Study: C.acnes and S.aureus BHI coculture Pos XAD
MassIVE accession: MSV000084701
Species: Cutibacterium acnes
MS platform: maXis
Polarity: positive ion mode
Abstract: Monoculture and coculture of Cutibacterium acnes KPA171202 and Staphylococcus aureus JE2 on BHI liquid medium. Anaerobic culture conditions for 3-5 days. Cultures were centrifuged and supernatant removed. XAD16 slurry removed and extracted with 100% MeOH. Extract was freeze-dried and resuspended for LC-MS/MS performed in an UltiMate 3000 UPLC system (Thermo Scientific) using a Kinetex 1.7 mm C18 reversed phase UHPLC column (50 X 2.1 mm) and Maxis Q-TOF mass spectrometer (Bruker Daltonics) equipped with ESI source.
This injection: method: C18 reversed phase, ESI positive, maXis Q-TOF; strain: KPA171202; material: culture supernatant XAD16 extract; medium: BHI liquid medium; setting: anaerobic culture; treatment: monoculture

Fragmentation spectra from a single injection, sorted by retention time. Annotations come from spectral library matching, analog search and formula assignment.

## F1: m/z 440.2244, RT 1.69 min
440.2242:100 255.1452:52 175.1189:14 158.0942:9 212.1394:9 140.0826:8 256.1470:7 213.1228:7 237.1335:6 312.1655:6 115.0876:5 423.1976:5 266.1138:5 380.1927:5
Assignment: Ion C18H30N7O6+, likely [M+H]+ of C18H29N7O6; structure open. Class: Polypeptides. Confidence 0.99.
Assigned peaks: 175.1189 = C6H15N4O2+; 212.1394 = C10H18N3O2+; 213.1228 = C10H17N2O3+; 255.1452 = C11H19N4O3+; 312.1655 = C13H22N5O4+; 380.1927 = C17H26N5O5+ (loss of CH4N2O); 423.1976 = C18H27N6O6+ (loss of NH3); 440.2242 = C18H30N7O6+ (precursor)
Candidates for C18H29N7O6 [M+H]+, with the chance of each: N=C(N)NCCCC(NC(=O)C1CCCN1C(=O)CNC(=O)C1CCC(=O)N1)C(=O)O (in silico) (0.16); not listed (0.84)

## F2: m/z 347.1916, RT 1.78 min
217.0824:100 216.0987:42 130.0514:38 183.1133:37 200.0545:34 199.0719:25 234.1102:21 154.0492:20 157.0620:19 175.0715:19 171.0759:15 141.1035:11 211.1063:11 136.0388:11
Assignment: Ion C14H27N4O6+, likely [M+H]+ of C14H26N4O6; structure open. Class: Polypeptides. Confidence 1.00.
Assigned peaks: 130.0514 = C8H6N2+•; 136.0388 = C7H6NO2+; 154.0492 = C7H8NO3+; 157.0620 = C9H7N3+•; 171.0759 = C7H11N2O3+; 175.0715 = C6H11N2O4+; 183.1133 = C9H15N2O2+; 199.0719 = C8H11N2O4+; 200.0545 = C8H10NO5+; 211.1063 = C10H15N2O3+; 217.0824 = C8H13N2O5+
Candidates for C14H26N4O6 [M+H]+, with the chance of each: Ile-Asn-Thr, CCC(C)C(N)C(=O)NC(CC(N)=O)C(=O)NC(C(=O)O)C(C)O (0.10); Leu-Asn-Thr, CC(C)CC(N)C(=O)NC(CC(N)=O)C(=O)NC(C(=O)O)C(C)O (0.08); not listed (0.82)

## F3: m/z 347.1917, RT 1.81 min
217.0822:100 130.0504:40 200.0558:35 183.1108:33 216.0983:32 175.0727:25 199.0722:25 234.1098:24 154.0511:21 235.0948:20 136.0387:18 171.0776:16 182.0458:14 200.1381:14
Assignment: Ion C14H27N4O6+, likely [M+H]+ of C14H26N4O6; structure open. Class: Polypeptides. Confidence 0.99.
Assigned peaks: 130.0504 = C5H8NO3+; 136.0387 = C7H6NO2+; 154.0511 = C10H6N2+•; 171.0776 = C10H9N3+•; 175.0727 = C9H9N3O+•; 182.0458 = C11H6N2O+•; 199.0722 = C11H9N3O+•; 200.0558 = C8H10NO5+; 200.1381 = C9H18N3O2+; 217.0822 = C8H13N2O5+
Candidates for C14H26N4O6 [M+H]+, with the chance of each: Ile-Asn-Thr, CCC(C)C(N)C(=O)NC(CC(N)=O)C(=O)NC(C(=O)O)C(C)O (0.10); Leu-Asn-Thr, CC(C)CC(N)C(=O)NC(CC(N)=O)C(=O)NC(C(=O)O)C(C)O (0.08); not listed (0.82)

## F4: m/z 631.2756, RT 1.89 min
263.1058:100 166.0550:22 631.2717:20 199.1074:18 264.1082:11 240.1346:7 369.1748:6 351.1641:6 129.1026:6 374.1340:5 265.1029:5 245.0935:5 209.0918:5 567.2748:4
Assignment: Ion C26H43N6O10S+, likely [M+H]+ of C26H42N6O10S; structure open. Class: Polypeptides. Confidence 0.93.
Assigned peaks: 129.1026 = C6H13N2O+; 166.0550 = C8H10N2S+•; 199.1074 = C9H15N2O3+; 209.0918 = C10H13N2O3+; 631.2717 = C26H43N6O10S+ (precursor)
Candidates for C26H42N6O10S [M+H]+, with the chance of each: CS(=O)CCC(NC(=O)C1CCCN1C(=O)C(CCC(=O)O)NC(=O)C(CCCCN)NC(=O)C1CCC(=O)N1)C(=O)O (in silico) (0.23); not listed (0.77)

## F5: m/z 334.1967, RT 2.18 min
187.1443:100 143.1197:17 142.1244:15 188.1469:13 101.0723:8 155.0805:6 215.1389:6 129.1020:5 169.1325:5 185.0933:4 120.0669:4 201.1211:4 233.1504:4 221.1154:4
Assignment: Ion C14H28N3O6+, likely [M+H]+ of C14H27N3O6; structure open. Class: Polypeptides. Confidence 0.97.
Assigned peaks: 129.1020 = C6H13N2O+; 155.0805 = C7H11N2O2+; 169.1325 = C9H17N2O+; 187.1443 = C9H19N2O2+; 215.1389 = C10H19N2O3+
Candidates for C14H27N3O6 [M+H]+, with the chance of each: Leu-Thr-Thr, CC(C)CC(N)C(=O)NC(C(=O)NC(C(=O)O)C(C)O)C(C)O (0.10); Ile-Thr-Thr, CCC(C)C(N)C(=O)NC(C(=O)NC(C(=O)O)C(C)O)C(C)O (0.04); Thr-Ile-Thr, CCC(C)C(NC(=O)C(N)C(C)O)C(=O)NC(C(=O)O)C(C)O (0.04); not listed (0.82)

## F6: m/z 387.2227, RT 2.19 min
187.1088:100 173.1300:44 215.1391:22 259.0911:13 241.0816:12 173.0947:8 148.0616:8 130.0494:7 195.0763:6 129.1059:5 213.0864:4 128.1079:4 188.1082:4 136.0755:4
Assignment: Ion C17H31N4O6+, likely [M+H]+ of C17H30N4O6; structure open. Confidence 0.96.
Assigned peaks: 130.0494 = C5H8NO3+; 173.0947 = C12H13O+; 187.1088 = C11H13N3+•; 195.0763 = C9H11N2O3+; 213.0864 = C9H13N2O4+; 215.1391 = C10H19N2O3+; 241.0816 = C10H13N2O5+; 259.0911 = C10H15N2O6+
Candidates for C17H30N4O6 [M+H]+, with the chance of each: CCC(C)C(NC(=O)C(N)CO)C(=O)N1CCCC1C(=O)NC(C)C(=O)O (in silico) (0.08); CC(C)CC(NC(=O)C(N)CO)C(=O)N1CCCC1C(=O)NC(C)C(=O)O (in silico) (0.07); CC(NC(=O)C1CCCN1C(=O)C(NC(=O)C(N)C(C)O)C(C)C)C(=O)O (in silico) (0.03); not listed (0.82)

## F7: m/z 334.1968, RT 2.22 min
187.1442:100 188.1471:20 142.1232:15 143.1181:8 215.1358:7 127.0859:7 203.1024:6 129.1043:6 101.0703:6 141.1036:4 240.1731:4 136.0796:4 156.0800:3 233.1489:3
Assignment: Ion C14H28N3O6+, likely [M+H]+ of C14H27N3O6; structure open. Class: Polypeptides. Confidence 0.97.
Assigned peaks: 101.0703 = C4H9N2O+; 127.0859 = C6H11N2O+; 142.1232 = C8H16NO+; 143.1181 = C7H15N2O+; 187.1442 = C9H19N2O2+; 203.1024 = C8H15N2O4+
Candidates for C14H27N3O6 [M+H]+, with the chance of each: Leu-Thr-Thr, CC(C)CC(N)C(=O)NC(C(=O)NC(C(=O)O)C(C)O)C(C)O (0.10); Ile-Thr-Thr, CCC(C)C(N)C(=O)NC(C(=O)NC(C(=O)O)C(C)O)C(C)O (0.04); Thr-Ile-Thr, CCC(C)C(NC(=O)C(N)C(C)O)C(=O)NC(C(=O)O)C(C)O (0.04); not listed (0.82)

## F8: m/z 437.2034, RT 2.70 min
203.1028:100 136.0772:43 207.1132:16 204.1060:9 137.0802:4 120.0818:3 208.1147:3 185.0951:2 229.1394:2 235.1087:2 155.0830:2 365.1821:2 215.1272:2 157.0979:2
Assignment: Ion C20H29N4O7+, likely [M+H]+ of C20H28N4O7; structure open. Class: Polypeptides. Confidence 0.94.
Assigned peaks: 203.1028 = C8H15N2O4+; 207.1132 = C11H15N2O2+
Candidates for C20H28N4O7 [M+H]+, with the chance of each: CC(N)C(=O)NC(Cc1ccc(O)cc1)C(=O)N1CCCC1C(=O)NC(CO)C(=O)O (in silico) (0.21); not listed (0.79)

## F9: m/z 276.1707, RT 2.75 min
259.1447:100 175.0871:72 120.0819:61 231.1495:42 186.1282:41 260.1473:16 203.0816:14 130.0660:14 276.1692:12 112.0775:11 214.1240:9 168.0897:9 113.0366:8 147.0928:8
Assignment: Composition C15H22N3O2+; not identified further. Class: Carboxylic acids and derivatives. Confidence 1.00.
Assigned peaks: 175.0871 = C10H11N2O+; 186.1282 = C13H16N+ (loss of C2H6N2O2); 203.0816 = C11H11N2O2+ (loss of C4H11N); 231.1495 = C14H19N2O+ (loss of CH3NO); 259.1447 = C15H19N2O2+ (loss of NH3); 276.1692 = C15H22N3O2+ (precursor)
Candidates for C15H21N3O2 [M+H]+, with the chance of each: 3-(4-aminobutyl)-6-benzylpiperazine-2,5-dione, NCCCCC1NC(=O)C(Cc2ccccc2)NC1=O (0.18); CC(C)(N)CC1NC(=O)C(Cc2ccccc2)NC1=O (in silico) (0.03); not listed (0.79)

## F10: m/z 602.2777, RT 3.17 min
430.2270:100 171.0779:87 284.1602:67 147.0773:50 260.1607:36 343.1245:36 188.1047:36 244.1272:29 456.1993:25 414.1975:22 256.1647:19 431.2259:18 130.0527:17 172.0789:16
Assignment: Ion C24H40N7O11+, likely [M+H]+ of C24H39N7O11; structure open. Class: Carboxylic acids and derivatives. Confidence 0.92.
Assigned peaks: 130.0527 = C8H6N2+•; 171.0779 = C10H9N3+•; 256.1647 = C12H22N3O3+; 456.1993 = C21H26N7O5+

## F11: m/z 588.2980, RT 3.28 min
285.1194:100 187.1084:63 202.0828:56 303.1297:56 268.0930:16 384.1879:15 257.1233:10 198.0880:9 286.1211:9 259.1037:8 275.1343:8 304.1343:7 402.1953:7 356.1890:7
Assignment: Ion C24H42N7O10+, likely [M+H]+ of C24H41N7O10; structure open. Class: Carboxylic acids and derivatives. Confidence 0.96.
Assigned peaks: 259.1037 = C9H15N4O5+; 275.1343 = C10H19N4O5+; 285.1194 = C11H17N4O5+; 303.1297 = C11H19N4O6+

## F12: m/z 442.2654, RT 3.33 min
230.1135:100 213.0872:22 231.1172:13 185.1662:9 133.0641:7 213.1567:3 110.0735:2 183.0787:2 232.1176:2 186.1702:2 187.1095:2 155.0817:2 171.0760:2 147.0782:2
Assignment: Ion C20H36N5O6+, likely [M+H]+ of C20H35N5O6; structure open. Confidence 0.99.
Assigned peaks: 133.0641 = C9H9O+; 213.0872 = C9H13N2O4+; 230.1135 = C9H16N3O4+
Candidates for C20H35N5O6 [M+H]+, with the chance of each: CCC(C)C(N)C(=O)NC(C(=O)N1CCCC1C(=O)NC(CC(N)=O)C(=O)O)C(C)C (in silico) (0.10); CC(C)CC(N)C(=O)NC(C(=O)N1CCCC1C(=O)NC(CC(N)=O)C(=O)O)C(C)C (in silico) (0.07); not listed (0.83)

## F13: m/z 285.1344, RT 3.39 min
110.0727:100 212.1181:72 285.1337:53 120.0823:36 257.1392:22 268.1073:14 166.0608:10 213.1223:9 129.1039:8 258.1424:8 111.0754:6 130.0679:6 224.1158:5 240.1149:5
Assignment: Composition C15H17N4O2+; not identified further. Class: Carboxylic acids and derivatives. Confidence 1.00.
Assigned peaks: 166.0608 = C7H8N3O2+; 212.1181 = C13H14N3+ (loss of C2H3NO2); 257.1392 = C14H17N4O+ (loss of CO); 268.1073 = C15H14N3O2+ (loss of NH3); 285.1337 = C15H17N4O2+ (precursor)
Candidates, with the chance of each: CYCLO(-HIS-PHE), O=C1NC(Cc2cnc[nH]2)C(=O)NC1Cc1ccccc1 as [M+H]+ (0.49); Phe-his, NC(Cc1ccccc1)C(=O)NC(Cc1cnc[nH]1)C(=O)O as [M+H-H2O]+ (0.14); not listed (0.37)

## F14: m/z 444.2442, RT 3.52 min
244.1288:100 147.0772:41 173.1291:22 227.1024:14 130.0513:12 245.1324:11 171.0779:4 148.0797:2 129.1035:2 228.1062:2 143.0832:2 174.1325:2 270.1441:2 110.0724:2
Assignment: Ion C19H34N5O7+, likely [M+H]+ of C19H33N5O7; structure open. Confidence 1.00.
Assigned peaks: 130.0513 = C8H6N2+•; 227.1024 = C10H15N2O4+; 244.1288 = C10H18N3O4+
Candidates for C19H33N5O7 [M+H]+, with the chance of each: CCC(C)C(NC(=O)C(N)CO)C(=O)N1CCCC1C(=O)NC(CCC(N)=O)C(=O)O (in silico) (0.13); CC(C)CC(NC(=O)C(N)CO)C(=O)N1CCCC1C(=O)NC(CCC(N)=O)C(=O)O (in silico) (0.06); not listed (0.81)

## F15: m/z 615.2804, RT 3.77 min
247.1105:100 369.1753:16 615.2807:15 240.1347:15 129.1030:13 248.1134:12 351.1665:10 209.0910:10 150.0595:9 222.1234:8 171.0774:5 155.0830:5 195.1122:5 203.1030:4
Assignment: Ion C26H43N6O9S+, likely [M+H]+ of C26H42N6O9S; structure open. Class: Polypeptides. Confidence 0.95.
Assigned peaks: 195.1122 = C10H15N2O2+; 209.0910 = C10H13N2O3+; 222.1234 = C11H16N3O2+; 369.1753 = C16H25N4O6+; 615.2807 = C26H43N6O9S+ (precursor)
Candidates for C26H42N6O9S [M+H]+, with the chance of each: CSCCC(NC(=O)C1CCCN1C(=O)C(CCC(=O)O)NC(=O)C(CCCCN)NC(=O)C1CCC(=O)N1)C(=O)O (in silico) (0.21); not listed (0.79)

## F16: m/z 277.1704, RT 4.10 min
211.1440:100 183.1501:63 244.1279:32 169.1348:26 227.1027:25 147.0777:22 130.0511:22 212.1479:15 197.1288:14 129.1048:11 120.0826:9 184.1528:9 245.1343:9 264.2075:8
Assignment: Unknown.

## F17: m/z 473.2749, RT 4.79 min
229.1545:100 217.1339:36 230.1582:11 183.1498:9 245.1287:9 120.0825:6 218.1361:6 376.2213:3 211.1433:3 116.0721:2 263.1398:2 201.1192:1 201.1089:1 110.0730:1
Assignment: Ion C25H37N4O5+, likely [M+H]+ of C25H36N4O5; structure open. Class: Polypeptides. Confidence 0.99.
Assigned peaks: 217.1339 = C13H17N2O+; 229.1545 = C11H21N2O3+; 245.1287 = C14H17N2O2+
Candidates for C25H36N4O5 [M+H]+, with the chance of each: CCC(C)C(NC(=O)C1CCCN1C(=O)C(Cc1ccccc1)NC(=O)C1CCCN1)C(=O)O (in silico) (0.19); CC(C)CC(NC(=O)C1CCCN1C(=O)C(Cc1ccccc1)NC(=O)C1CCCN1)C(=O)O (in silico) (0.03); not listed (0.78)

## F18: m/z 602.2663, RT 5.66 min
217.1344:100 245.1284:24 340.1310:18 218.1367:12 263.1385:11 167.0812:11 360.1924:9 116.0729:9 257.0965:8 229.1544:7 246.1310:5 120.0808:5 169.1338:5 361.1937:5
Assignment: Ion C29H40N5O7S+, likely [M+H]+ of C29H39N5O7S; structure open. Confidence 0.96.
Assigned peaks: 120.0808 = C8H10N+; 167.0812 = C8H11N2O2+; 169.1338 = C9H17N2O+; 229.1544 = C11H21N2O3+; 245.1284 = C14H17N2O2+; 257.0965 = C19H13O+; 263.1385 = C14H19N2O3+; 340.1310 = C15H22N3O4S+
Candidates for C29H39N5O7S [M+H]+, with the chance of each: CSCCC(NC(=O)C1CCC(=O)N1)C(=O)N1CCCC1C(=O)NC(Cc1ccccc1)C(=O)N1CCCC1C(=O)O (in silico) (0.22); not listed (0.78)

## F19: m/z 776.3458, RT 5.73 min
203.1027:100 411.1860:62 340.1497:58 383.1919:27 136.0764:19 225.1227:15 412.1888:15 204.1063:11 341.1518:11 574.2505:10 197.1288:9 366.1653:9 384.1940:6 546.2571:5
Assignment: Ion C35H50N7O13+, likely [M+H]+ of C35H49N7O13; structure open. Class: Polypeptides. Confidence 0.96.
Assigned peaks: 197.1288 = C10H17N2O2+; 225.1227 = C11H17N2O3+
Candidates for C35H49N7O13 [M+H]+, with the chance of each: CC(C)CC(NC(=O)C1CCC(=O)N1)C(=O)NC(CC(=O)O)C(=O)NC(C)C(=O)NC(Cc1ccc(O)cc1)C(=O)N1CCCC1C(=O)NC(CO)C(=O)O (in silico) (0.10); not listed (0.90)

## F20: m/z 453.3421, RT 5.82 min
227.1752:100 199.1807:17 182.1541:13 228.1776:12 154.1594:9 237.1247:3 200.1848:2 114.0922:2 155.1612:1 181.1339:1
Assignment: Composition C24H45N4O4+; not identified further. Class: Carboxylic acids and derivatives. Confidence 1.00.
Assigned peaks: 154.1594 = C10H20N+; 182.1541 = C11H20NO+; 199.1807 = C11H23N2O+; 227.1752 = C12H23N2O2+

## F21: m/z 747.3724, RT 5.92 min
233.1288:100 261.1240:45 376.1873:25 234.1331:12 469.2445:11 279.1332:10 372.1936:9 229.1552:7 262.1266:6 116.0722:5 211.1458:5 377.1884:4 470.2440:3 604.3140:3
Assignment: Ion C39H51N6O9+, likely [M+H]+ of C39H50N6O9; structure open. Class: Polypeptides. Confidence 0.96.
Assigned peaks: 229.1552 = C11H21N2O3+; 233.1288 = C13H17N2O2+; 261.1240 = C14H17N2O3+; 372.1936 = C25H26NO2+

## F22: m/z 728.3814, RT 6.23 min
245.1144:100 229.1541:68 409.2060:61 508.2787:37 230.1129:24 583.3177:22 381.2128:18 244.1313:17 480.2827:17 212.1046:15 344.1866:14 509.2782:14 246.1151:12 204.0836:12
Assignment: Formula only (level 4): C39H47F2N9O3, [M+H]+.
Assigned peaks: 229.1541 = C11H21N2O3+; 230.1129 = C10H12N7+

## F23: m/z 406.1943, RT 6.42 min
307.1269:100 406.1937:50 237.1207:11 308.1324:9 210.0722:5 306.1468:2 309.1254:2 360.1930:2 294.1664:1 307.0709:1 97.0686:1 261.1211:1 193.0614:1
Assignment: Ion C18H29N3NaO6+, likely [M+Na]+ of C18H29N3O6; structure open. Confidence 0.99.
Assigned peaks: 237.1207 = C10H18N2NaO3+; 406.1937 = C18H29N3NaO6+ (precursor)

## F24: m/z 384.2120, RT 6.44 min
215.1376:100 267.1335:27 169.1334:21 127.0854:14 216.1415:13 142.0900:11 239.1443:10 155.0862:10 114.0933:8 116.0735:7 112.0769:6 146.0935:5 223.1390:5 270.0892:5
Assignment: Ion C18H30N3O6+, likely [M+H]+ of C18H29N3O6; structure open. Confidence 0.92.
Assigned peaks: 127.0854 = C6H11N2O+; 169.1334 = C9H17N2O+; 215.1376 = C10H19N2O3+; 267.1335 = C13H19N2O4+

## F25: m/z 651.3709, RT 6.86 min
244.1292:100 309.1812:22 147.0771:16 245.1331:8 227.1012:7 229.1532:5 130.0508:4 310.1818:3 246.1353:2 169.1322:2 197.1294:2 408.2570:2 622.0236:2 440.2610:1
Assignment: Composition C31H51N6O9+; not identified further. Confidence 0.95.
Assigned peaks: 227.1012 = C10H15N2O4+; 229.1532 = C11H21N2O3+; 244.1292 = C10H18N3O4+

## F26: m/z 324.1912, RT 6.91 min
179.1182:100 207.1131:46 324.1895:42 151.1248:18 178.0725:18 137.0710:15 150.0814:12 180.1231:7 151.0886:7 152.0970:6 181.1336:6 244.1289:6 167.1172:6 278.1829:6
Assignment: Ion C16H26N3O4+, likely [M+H]+ of C16H25N3O4; structure open. Class: Carboxylic acids and derivatives. Confidence 0.96.
Assigned peaks: 137.0710 = C7H9N2O+; 167.1172 = C9H15N2O+; 178.0725 = C9H10N2O2+•; 179.1182 = C10H15N2O+; 181.1336 = C10H17N2O+; 207.1131 = C11H15N2O2+; 244.1289 = C10H18N3O4+ (loss of C6H8); 324.1895 = C16H26N3O4+ (precursor)

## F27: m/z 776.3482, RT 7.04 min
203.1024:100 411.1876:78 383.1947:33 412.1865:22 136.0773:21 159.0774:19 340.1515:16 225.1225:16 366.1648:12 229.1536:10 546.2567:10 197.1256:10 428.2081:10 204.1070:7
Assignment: Ion C35H50N7O13+, likely [M+H]+ of C35H49N7O13; structure open. Class: Polypeptides. Confidence 0.92.
Assigned peaks: 225.1225 = C11H17N2O3+; 229.1536 = C11H21N2O3+
Candidates for C35H49N7O13 [M+H]+, with the chance of each: CC(C)CC(NC(=O)C1CCC(=O)N1)C(=O)NC(CC(=O)O)C(=O)NC(C)C(=O)NC(Cc1ccc(O)cc1)C(=O)N1CCCC1C(=O)NC(CO)C(=O)O (in silico) (0.10); not listed (0.90)

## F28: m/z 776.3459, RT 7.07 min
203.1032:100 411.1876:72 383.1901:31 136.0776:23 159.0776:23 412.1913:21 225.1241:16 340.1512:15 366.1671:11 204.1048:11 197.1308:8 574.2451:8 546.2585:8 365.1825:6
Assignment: Ion C35H50N7O13+, likely [M+H]+ of C35H49N7O13; structure open. Class: Polypeptides. Confidence 0.94.
Assigned peaks: 159.0776 = C9H9N3+•; 197.1308 = C15H17+; 225.1241 = C14H15N3+•
Candidates for C35H49N7O13 [M+H]+, with the chance of each: CC(C)CC(NC(=O)C1CCC(=O)N1)C(=O)NC(CC(=O)O)C(=O)NC(C)C(=O)NC(Cc1ccc(O)cc1)C(=O)N1CCCC1C(=O)NC(CO)C(=O)O (in silico) (0.10); not listed (0.90)

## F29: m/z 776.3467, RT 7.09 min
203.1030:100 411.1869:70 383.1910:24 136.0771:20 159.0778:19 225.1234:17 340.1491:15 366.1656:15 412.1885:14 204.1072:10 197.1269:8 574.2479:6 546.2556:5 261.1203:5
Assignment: Ion C35H50N7O13+, likely [M+H]+ of C35H49N7O13; structure open. Class: Polypeptides. Confidence 0.95.
Assigned peaks: 159.0778 = C9H9N3+•; 197.1269 = C10H17N2O2+; 225.1234 = C11H17N2O3+
Candidates for C35H49N7O13 [M+H]+, with the chance of each: CC(C)CC(NC(=O)C1CCC(=O)N1)C(=O)NC(CC(=O)O)C(=O)NC(C)C(=O)NC(Cc1ccc(O)cc1)C(=O)N1CCCC1C(=O)NC(CO)C(=O)O (in silico) (0.10); not listed (0.90)

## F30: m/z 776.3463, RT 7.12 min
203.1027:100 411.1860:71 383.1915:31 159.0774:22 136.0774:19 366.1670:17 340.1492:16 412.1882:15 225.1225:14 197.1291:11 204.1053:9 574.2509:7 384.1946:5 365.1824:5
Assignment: Ion C35H50N7O13+, likely [M+H]+ of C35H49N7O13; structure open. Class: Polypeptides. Confidence 0.95.
Assigned peaks: 225.1225 = C11H17N2O3+
Candidates for C35H49N7O13 [M+H]+, with the chance of each: CC(C)CC(NC(=O)C1CCC(=O)N1)C(=O)NC(CC(=O)O)C(=O)NC(C)C(=O)NC(Cc1ccc(O)cc1)C(=O)N1CCCC1C(=O)NC(CO)C(=O)O (in silico) (0.10); not listed (0.90)

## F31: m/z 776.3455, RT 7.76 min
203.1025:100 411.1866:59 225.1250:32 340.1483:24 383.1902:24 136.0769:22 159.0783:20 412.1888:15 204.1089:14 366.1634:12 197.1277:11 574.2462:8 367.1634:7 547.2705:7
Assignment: Ion C35H50N7O13+, likely [M+H]+ of C35H49N7O13; structure open. Class: Polypeptides. Confidence 0.91.
Assigned peaks: 159.0783 = C9H9N3+•; 197.1277 = C10H17N2O2+; 204.1089 = C6H14N5O3+; 225.1250 = C14H15N3+•
Candidates for C35H49N7O13 [M+H]+, with the chance of each: CC(C)CC(NC(=O)C1CCC(=O)N1)C(=O)NC(CC(=O)O)C(=O)NC(C)C(=O)NC(Cc1ccc(O)cc1)C(=O)N1CCCC1C(=O)NC(CO)C(=O)O (in silico) (0.10); not listed (0.90)

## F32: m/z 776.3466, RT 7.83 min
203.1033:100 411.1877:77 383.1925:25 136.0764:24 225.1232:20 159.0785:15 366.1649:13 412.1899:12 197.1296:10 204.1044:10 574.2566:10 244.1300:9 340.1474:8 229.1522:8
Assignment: Ion C35H50N7O13+, likely [M+H]+ of C35H49N7O13; structure open. Class: Polypeptides. Confidence 0.93.
Assigned peaks: 159.0785 = C9H9N3+•; 225.1232 = C11H17N2O3+; 244.1300 = C11H14N7+; 383.1925 = C17H27N4O6+
Candidates for C35H49N7O13 [M+H]+, with the chance of each: CC(C)CC(NC(=O)C1CCC(=O)N1)C(=O)NC(CC(=O)O)C(=O)NC(C)C(=O)NC(Cc1ccc(O)cc1)C(=O)N1CCCC1C(=O)NC(CO)C(=O)O (in silico) (0.10); not listed (0.90)

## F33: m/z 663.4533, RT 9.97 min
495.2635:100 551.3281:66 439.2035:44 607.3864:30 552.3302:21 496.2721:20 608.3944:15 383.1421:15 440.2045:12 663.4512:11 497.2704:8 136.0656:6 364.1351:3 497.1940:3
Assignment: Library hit: Tris(2,4-di-tert-butylphenyl)phosphate; C42H63O4P; [M+H]+; CC(C)(C)c1ccc(OP(=O)(Oc2ccc(C(C)(C)C)cc2C(C)(C)C)Oc2ccc(C(C)(C)C)cc2C(C)(C)C)c(C(C)(C)C)c1. Belongs to Organic phosphoric acids and derivatives.
Assigned peaks: 439.2035 = C26H32O4P+; 495.2635 = C30H40O4P+; 496.2721 = C30H41O4P+•; 551.3281 = C34H48O4P+; 607.3864 = C38H56O4P+ (loss of C4H8); 608.3944 = C38H57O4P+•; 663.4512 = C42H64O4P+ (precursor)

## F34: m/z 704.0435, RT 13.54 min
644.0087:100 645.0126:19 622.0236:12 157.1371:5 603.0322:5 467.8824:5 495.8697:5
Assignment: Best formula C19H21ClF3N3O20 as [M+H]+; not identified further.
Assigned peaks: 644.0087 = C18H18ClF3NO19+ (loss of CH4N2O)
